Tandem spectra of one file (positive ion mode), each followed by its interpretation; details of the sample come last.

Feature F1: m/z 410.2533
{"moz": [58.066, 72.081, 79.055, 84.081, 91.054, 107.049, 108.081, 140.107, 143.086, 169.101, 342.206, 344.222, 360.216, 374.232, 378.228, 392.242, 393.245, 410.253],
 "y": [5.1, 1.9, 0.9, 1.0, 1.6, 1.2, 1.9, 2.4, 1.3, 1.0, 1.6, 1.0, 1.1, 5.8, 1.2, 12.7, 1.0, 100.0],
 "annotation": ["C3H8N+", "C4H10N+", "C6H7+", "C5H10N+", "C7H7+", "C7H7O+", "C7H10N+", "C8H14NO+", "C11H11+", "C13H13+", "C21H28NO3+ (loss of CH8O3)", "C21H30NO3+ (loss of CH6O3)", "C21H30NO4+ (loss of CH6O2)", "C22H32NO4+ (loss of 2 H2O)", "C21H32NO5+ (loss of CH4O)", "C22H34NO5+ (loss of H2O)", "", "precursor"]}
Which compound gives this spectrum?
Ion formula C22H36NO6+; adduct and structure open. CE 27.5.

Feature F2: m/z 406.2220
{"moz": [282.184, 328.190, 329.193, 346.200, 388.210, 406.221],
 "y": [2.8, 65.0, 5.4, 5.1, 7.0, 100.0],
 "annotation": ["C19H24NO+", "C20H26NO3+ (loss of C2H6O3)", "", "C20H28NO4+ (loss of C2H4O2)", "", "precursor"]}
What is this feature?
Ion C22H32NO6+, likely [M+H]+ of C22H31NO6; structure open. Likely class: Prenol lipids. CE 27.5.

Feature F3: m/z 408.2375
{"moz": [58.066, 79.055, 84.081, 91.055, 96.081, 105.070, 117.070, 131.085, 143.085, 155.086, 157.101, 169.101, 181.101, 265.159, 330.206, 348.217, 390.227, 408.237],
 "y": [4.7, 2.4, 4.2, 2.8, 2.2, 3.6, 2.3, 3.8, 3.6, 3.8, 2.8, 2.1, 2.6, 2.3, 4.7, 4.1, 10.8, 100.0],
 "annotation": ["C3H8N+", "C6H7+", "C5H10N+", "C7H7+", "C6H10N+", "C8H9+", "C9H9+", "C10H11+", "C11H11+", "C12H11+", "C12H13+", "C13H13+", "C14H13+", "C19H21O+", "C20H28NO3+ (loss of C2H6O3)", "C20H30NO4+ (loss of C2H4O2)", "C22H32NO5+ (loss of H2O)", "precursor"]}
What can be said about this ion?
Ion C22H34NO6+, likely [M+H]+ of C22H33NO6; structure open. CE 27.5.

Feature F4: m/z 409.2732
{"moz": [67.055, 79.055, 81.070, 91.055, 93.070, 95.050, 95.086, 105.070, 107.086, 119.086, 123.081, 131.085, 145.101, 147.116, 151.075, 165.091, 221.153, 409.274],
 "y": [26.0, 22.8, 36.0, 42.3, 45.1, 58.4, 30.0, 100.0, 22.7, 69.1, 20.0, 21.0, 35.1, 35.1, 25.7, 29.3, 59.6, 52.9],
 "annotation": ["C5H7+", "C6H7+", "C6H9+", "C7H7+", "C7H9+", "C6H7O+", "C7H11+", "C8H9+", "C8H11+", "C9H11+", "C8H11O+", "C10H11+", "C11H13+", "C11H15+", "C9H11O2+", "C10H13O2+", "C14H21O2+", "precursor"]}
Which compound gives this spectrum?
Ion formula C27H37O3+; adduct and structure open. CE 27.5.

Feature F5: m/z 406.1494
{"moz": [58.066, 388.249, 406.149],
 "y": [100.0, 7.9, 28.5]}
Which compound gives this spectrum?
No confident match or formula. CE 27.5.

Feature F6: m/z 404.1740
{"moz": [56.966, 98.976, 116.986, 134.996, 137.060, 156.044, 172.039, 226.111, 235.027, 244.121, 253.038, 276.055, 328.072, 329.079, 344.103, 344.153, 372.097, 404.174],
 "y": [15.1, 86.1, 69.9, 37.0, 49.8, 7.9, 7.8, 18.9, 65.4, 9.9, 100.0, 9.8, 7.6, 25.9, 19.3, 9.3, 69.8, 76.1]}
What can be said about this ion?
Unassigned. CE 27.5.

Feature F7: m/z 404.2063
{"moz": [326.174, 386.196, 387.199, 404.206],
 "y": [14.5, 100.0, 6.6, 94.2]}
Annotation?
No annotation. CE 27.5.

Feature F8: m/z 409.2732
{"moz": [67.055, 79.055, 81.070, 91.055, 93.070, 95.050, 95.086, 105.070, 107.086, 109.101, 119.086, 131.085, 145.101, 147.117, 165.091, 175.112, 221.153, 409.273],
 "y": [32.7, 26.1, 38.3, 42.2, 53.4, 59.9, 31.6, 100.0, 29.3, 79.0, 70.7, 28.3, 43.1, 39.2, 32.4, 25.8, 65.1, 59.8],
 "annotation": ["C5H7+", "C6H7+", "C6H9+", "C7H7+", "C7H9+", "C6H7O+", "C7H11+", "C8H9+", "C8H11+", "C8H13+", "C9H11+", "C10H11+", "C11H13+", "C11H15+", "C10H13O2+", "C12H15O+", "C14H21O2+", "precursor"]}
What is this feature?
Ion formula C27H37O3+; adduct and structure open. CE 27.5.

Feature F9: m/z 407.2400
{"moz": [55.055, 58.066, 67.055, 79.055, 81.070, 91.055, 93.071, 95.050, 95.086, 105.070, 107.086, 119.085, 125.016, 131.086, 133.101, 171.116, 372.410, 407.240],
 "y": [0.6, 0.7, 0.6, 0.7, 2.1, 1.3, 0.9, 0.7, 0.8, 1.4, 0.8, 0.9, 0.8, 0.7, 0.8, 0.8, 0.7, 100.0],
 "annotation": ["C4H7+", "", "C5H7+", "C6H7+", "C6H9+", "C7H7+", "C7H9+", "C6H7O+", "C7H11+", "C8H9+", "C8H11+", "C9H11+", "", "C10H11+", "C10H13+", "C13H15+", "", "precursor"]}
What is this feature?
Ion C21H36NaO6+, likely [M+Na]+ of C21H36O6; structure open. CE 27.5.

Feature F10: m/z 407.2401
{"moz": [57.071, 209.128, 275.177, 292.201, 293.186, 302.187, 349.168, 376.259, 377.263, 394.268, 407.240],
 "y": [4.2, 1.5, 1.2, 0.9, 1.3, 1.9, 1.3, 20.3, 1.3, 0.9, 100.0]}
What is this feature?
Unknown. CE 27.5.

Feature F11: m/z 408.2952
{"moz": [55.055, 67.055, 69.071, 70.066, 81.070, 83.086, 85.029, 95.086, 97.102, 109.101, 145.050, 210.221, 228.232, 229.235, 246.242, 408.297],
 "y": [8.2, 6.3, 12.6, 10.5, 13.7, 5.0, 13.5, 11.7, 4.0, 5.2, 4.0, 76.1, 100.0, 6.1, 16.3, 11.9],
 "annotation": ["C4H7+", "C5H7+", "C5H9+", "C4H8N+", "C6H9+", "C6H11+", "C4H5O2+", "C7H11+", "C7H13+", "C8H13+", "C6H9O4+", "C14H28N+", "C14H30NO+", "", "C14H32NO2+", "precursor"]}
Best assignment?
Ion formula C20H42NO7+; adduct and structure open. CE 27.5.

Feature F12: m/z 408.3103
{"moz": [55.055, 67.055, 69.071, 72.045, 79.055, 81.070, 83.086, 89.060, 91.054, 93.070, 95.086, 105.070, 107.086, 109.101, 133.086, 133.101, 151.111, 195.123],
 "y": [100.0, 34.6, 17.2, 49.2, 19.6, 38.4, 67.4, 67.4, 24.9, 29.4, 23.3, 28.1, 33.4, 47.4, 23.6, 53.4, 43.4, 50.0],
 "annotation": ["C4H7+", "C5H7+", "C5H9+", "", "C6H7+", "C6H9+", "C6H11+", "", "C7H7+", "C7H9+", "C7H11+", "C8H9+", "C8H11+", "C8H13+", "", "C10H13+", "C10H15O+", ""]}
What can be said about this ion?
Ion formula C24H42NO4+; adduct and structure open. CE 27.5.

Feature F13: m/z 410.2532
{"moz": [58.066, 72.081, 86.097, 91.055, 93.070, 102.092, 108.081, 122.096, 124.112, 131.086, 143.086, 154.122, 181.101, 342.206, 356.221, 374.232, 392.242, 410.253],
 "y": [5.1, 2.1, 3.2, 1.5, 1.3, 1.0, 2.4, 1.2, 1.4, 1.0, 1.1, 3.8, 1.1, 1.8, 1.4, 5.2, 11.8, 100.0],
 "annotation": ["C3H8N+", "C4H10N+", "C5H12N+", "C7H7+", "C7H9+", "C5H12NO+", "C7H10N+", "C8H12N+", "C8H14N+", "C10H11+", "C11H11+", "C9H16NO+", "C14H13+", "C21H28NO3+ (loss of CH8O3)", "C22H30NO3+ (loss of 3 H2O)", "C22H32NO4+ (loss of 2 H2O)", "C22H34NO5+ (loss of H2O)", "precursor"]}
Which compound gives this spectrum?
Ion C22H36NO6+, likely [M+H]+ of C22H35NO6; structure open. CE 27.5.

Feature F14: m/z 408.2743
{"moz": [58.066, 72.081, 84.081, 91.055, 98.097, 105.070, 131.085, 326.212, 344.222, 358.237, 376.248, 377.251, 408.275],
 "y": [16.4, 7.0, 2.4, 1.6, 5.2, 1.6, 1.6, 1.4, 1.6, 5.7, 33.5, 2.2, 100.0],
 "annotation": ["C3H8N+", "C4H10N+", "C5H10N+", "C7H7+", "C6H12N+", "C8H9+", "C10H11+", "C21H28NO2+ (loss of C2H10O3)", "C21H30NO3+ (loss of C2H8O2)", "C22H32NO3+ (loss of CH6O2)", "C22H34NO4+ (loss of CH4O)", "", "precursor"]}
Identity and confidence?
Ion C23H38NO5+, likely [M+H]+ of C23H37NO5; structure open. CE 27.5.

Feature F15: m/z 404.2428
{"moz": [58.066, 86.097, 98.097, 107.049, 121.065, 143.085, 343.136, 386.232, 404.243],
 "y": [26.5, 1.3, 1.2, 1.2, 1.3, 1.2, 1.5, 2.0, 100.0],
 "annotation": ["C3H8N+", "C5H12N+", "C6H12N+", "C7H7O+", "C8H9O+", "C11H11+", "", "C23H32NO4+ (loss of H2O)", "precursor"]}
Which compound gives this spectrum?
Tentative composition C23H34NO5+. CE 27.5.

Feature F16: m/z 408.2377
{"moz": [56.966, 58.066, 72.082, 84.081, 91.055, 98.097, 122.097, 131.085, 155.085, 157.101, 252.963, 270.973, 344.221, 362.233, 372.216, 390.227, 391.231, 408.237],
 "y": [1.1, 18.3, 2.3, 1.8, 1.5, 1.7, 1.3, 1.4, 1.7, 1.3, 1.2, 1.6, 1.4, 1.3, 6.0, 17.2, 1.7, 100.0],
 "annotation": ["", "C3H8N+", "C4H10N+", "C5H10N+", "C7H7+", "C6H12N+", "C8H12N+", "C10H11+", "C12H11+", "C12H13+", "", "", "C21H30NO3+ (loss of CH2O2 + H2O)", "C21H32NO4+ (loss of CH2O2)", "C22H30NO4+ (loss of 2 H2O)", "C22H32NO5+ (loss of H2O)", "", "precursor"]}
Best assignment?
Ion C22H34NO6+, likely [M+H]+ of C22H33NO6; structure open. CE 27.5.
Candidates for C22H33NO6 [M+H]+, with the chance of each: 0.17 CCN1CC2(C)C=CC(O)C34C5CC6C(OC)CC(O)(C5C6O)C(O)(C(O)C23)C14; 0.83 something else

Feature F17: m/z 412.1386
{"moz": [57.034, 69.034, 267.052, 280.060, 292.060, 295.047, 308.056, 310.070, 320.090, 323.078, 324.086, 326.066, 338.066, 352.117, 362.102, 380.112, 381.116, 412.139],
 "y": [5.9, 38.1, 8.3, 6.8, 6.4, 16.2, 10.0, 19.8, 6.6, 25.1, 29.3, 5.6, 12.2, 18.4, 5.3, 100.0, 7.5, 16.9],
 "annotation": ["C3H5O+", "C4H5O+", "", "C16H10NO4+", "C17H10NO4+", "C16H9NO5+•", "C17H10NO5+", "C17H12NO5+", "", "", "C18H14NO5+ (loss of C4H8O2)", "C17H12NO6+ (loss of C5H10O)", "C18H12NO6+ (loss of C4H10O)", "C20H18NO5+ (loss of C2H4O2)", "C21H16NO5+ (loss of CH6O2)", "C21H18NO6+ (loss of CH4O)", "", "precursor"]}
Annotation?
Tentative composition C22H22NO7+. CE 27.5.

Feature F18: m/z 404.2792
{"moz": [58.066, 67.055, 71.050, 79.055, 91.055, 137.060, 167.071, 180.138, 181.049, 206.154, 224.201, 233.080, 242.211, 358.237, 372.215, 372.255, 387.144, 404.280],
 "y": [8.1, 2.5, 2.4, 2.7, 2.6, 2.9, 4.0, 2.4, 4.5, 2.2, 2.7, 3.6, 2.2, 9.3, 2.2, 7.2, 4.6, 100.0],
 "annotation": ["C3H8N+", "C5H7+", "C4H7O+", "C6H7+", "C7H7+", "C8H9O2+", "C9H11O3+", "C11H18NO+", "C9H9O4+", "C13H20NO+", "C14H26NO+", "C13H13O4+", "C14H28NO2+", "C22H32NO3+ (loss of C2H6O)", "", "C23H34NO3+ (loss of CH4O)", "", "precursor"]}
Identity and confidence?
Ion formula C24H38NO4+; adduct and structure open. CE 27.5.

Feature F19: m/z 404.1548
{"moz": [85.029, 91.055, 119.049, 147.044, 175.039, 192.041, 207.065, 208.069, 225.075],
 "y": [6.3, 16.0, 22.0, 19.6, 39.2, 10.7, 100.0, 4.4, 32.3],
 "annotation": ["C4H5O2+", "C7H7+", "C8H7O+", "C9H7O2+", "C10H7O3+", "C10H8O4+•", "C11H11O4+", "", "C11H13O5+"]}
What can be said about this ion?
Ion C17H26NO10+, likely [M+NH4]+ of C17H22O10; structure open. CE 27.5.
Candidates for C17H22O10 [M+NH4]+, with the chance of each: 0.44 Sinapic acid O-glucoside, COc1cc(C=CC(=O)O)cc(OC)c1OC1OC(CO)C(O)C(O)C1O; 0.40 Sinapoylhexoside, COc1cc(C=CC(=O)OC2OC(CO)C(O)C(O)C2O)cc(OC)c1O; 0.16 something else

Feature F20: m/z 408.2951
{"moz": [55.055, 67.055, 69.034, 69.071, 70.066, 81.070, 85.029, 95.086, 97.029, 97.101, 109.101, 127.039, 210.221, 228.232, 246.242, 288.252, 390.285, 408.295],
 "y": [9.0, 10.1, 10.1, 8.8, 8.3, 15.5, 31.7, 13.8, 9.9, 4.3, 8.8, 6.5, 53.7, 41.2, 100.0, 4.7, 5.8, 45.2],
 "annotation": ["C4H7+", "C5H7+", "C4H5O+", "C5H9+", "C4H8N+", "C6H9+", "C4H5O2+", "C7H11+", "C5H5O2+", "C7H13+", "C8H13+", "C6H7O3+", "C14H28N+", "C14H30NO+", "C14H32NO2+", "C16H34NO3+", "C20H40NO6+ (loss of H2O)", "precursor"]}
What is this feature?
Ion formula C20H42NO7+; adduct and structure open. CE 27.5.

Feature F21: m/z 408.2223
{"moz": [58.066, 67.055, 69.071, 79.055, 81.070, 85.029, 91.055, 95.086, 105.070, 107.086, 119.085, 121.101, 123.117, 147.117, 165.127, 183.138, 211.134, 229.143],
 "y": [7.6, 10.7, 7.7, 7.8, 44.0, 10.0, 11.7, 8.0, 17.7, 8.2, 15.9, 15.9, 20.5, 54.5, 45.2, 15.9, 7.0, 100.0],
 "annotation": ["", "C5H7+", "C5H9+", "C6H7+", "C6H9+", "C4H5O2+", "C7H7+", "C7H11+", "C8H9+", "C8H11+", "C9H11+", "C9H13+", "C9H15+", "C11H15+", "C11H17O+", "C11H19O2+", "C12H19O3+", "C12H21O4+"]}
What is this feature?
Ion formula C18H34NO9+; adduct and structure open. CE 27.5.

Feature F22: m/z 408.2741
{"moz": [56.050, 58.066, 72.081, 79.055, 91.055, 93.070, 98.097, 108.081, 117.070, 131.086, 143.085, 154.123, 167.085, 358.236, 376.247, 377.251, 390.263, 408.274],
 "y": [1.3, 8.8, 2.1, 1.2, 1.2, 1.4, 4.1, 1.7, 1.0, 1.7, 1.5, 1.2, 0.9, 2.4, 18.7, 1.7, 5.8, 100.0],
 "annotation": ["C3H6N+", "C3H8N+", "C4H10N+", "C6H7+", "C7H7+", "C7H9+", "C6H12N+", "C7H10N+", "C9H9+", "C10H11+", "C11H11+", "C9H16NO+", "C13H11+", "", "C22H34NO4+ (loss of CH4O)", "", "C23H36NO4+ (loss of H2O)", "precursor"]}
Which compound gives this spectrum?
Ion C23H38NO5+, likely [M+H]+ of C23H37NO5; structure open. CE 27.5.

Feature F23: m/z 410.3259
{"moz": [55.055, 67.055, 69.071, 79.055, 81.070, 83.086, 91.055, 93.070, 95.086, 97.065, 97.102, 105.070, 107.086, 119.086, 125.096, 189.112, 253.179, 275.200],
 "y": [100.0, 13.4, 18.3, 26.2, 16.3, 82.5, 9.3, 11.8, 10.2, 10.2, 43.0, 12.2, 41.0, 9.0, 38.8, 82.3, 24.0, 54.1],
 "annotation": ["C4H7+", "C5H7+", "C5H9+", "C6H7+", "C6H9+", "C6H11+", "C7H7+", "C7H9+", "C7H11+", "C6H9O+", "C7H13+", "C8H9+", "C8H11+", "C9H11+", "C8H13O+", "C9H17O4+", "C15H25O3+", ""]}
Best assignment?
Ion C24H44NO4+, likely [M+NH4]+ of C24H40O4; structure open. CE 27.5.

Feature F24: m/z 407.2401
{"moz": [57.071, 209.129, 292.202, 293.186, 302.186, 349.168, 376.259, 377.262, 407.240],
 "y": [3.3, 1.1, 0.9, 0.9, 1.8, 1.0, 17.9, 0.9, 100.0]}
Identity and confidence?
No confident match or formula. CE 27.5.

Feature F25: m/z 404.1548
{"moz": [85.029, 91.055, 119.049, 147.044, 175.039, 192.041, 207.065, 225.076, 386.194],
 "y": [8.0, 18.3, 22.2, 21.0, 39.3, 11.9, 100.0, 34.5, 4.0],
 "annotation": ["C4H5O2+", "C7H7+", "C8H7O+", "C9H7O2+", "C10H7O3+", "C10H8O4+•", "C11H11O4+", "C11H13O5+", ""]}
Which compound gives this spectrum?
Ion C17H26NO10+, likely [M+NH4]+ of C17H22O10; structure open. CE 27.5.
Candidates for C17H22O10 [M+NH4]+, with the chance of each: 0.44 Sinapic acid O-glucoside, COc1cc(C=CC(=O)O)cc(OC)c1OC1OC(CO)C(O)C(O)C1O; 0.40 Sinapoylhexoside, COc1cc(C=CC(=O)OC2OC(CO)C(O)C(O)C2O)cc(OC)c1O; 0.16 something else

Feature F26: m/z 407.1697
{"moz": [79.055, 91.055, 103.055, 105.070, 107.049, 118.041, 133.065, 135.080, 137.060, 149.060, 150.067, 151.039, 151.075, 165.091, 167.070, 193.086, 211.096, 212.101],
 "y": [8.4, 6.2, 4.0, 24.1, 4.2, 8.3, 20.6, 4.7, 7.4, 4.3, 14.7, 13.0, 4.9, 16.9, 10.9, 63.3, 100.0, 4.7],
 "annotation": ["C6H7+", "C7H7+", "C8H7+", "C8H9+", "C7H7O+", "", "C9H9O+", "C9H11O+", "C8H9O2+", "C9H9O2+", "C9H10O2+•", "C8H7O3+", "C9H11O2+", "C10H13O2+", "C9H11O3+", "C11H13O3+", "C11H15O4+", ""]}
What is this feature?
Ion C21H27O8+, likely [M+H]+ of C21H26O8; structure open. CE 27.5.

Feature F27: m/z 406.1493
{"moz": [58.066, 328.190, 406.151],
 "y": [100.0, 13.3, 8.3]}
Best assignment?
No annotation. CE 27.5.

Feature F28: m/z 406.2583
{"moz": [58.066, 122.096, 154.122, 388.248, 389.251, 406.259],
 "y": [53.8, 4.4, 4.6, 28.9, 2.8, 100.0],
 "annotation": ["C3H8N+", "C8H12N+", "C9H16NO+", "C23H34NO4+ (loss of H2O)", "", "precursor"]}
What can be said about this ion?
Ion C23H36NO5+, likely [M+H]+ of C23H35NO5; structure open. CE 27.5.
Candidates for C23H35NO5 [M+H]+, with the chance of each: 0.06 CCN1CC2(COC)C=CC(O)C34C5CC6C(OC)CC(O)(C(CC23)C14)C5C6O (in silico); 0.06 CCN1C2OC3CCC2(COC)C2CC4C1C32C1CC2C(OC)CC4(O)C1C2O; 0.04 CCC1(O)CCC2(CO1)C1CCC3=C4C(CC3O)C(C(=O)OC)CC42CN(C)C1; 0.84 something else

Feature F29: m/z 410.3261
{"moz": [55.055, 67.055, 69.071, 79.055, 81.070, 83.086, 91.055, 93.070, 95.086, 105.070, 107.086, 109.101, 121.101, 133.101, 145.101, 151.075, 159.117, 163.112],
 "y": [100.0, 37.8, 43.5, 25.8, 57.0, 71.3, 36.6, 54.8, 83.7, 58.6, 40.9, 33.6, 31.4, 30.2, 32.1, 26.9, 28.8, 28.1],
 "annotation": ["C4H7+", "C5H7+", "C5H9+", "C6H7+", "C6H9+", "C6H11+", "C7H7+", "C7H9+", "C7H11+", "C8H9+", "C8H11+", "C8H13+", "C9H13+", "C10H13+", "C11H13+", "C9H11O2+", "C12H15+", "C11H15O+"]}
What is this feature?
Ion C24H44NO4+, likely [M+NH4]+ of C24H40O4; structure open. CE 27.5.

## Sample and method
Species named by the depositors: Aconitum carmichaelii
Acquired on: Q Exactive
Project: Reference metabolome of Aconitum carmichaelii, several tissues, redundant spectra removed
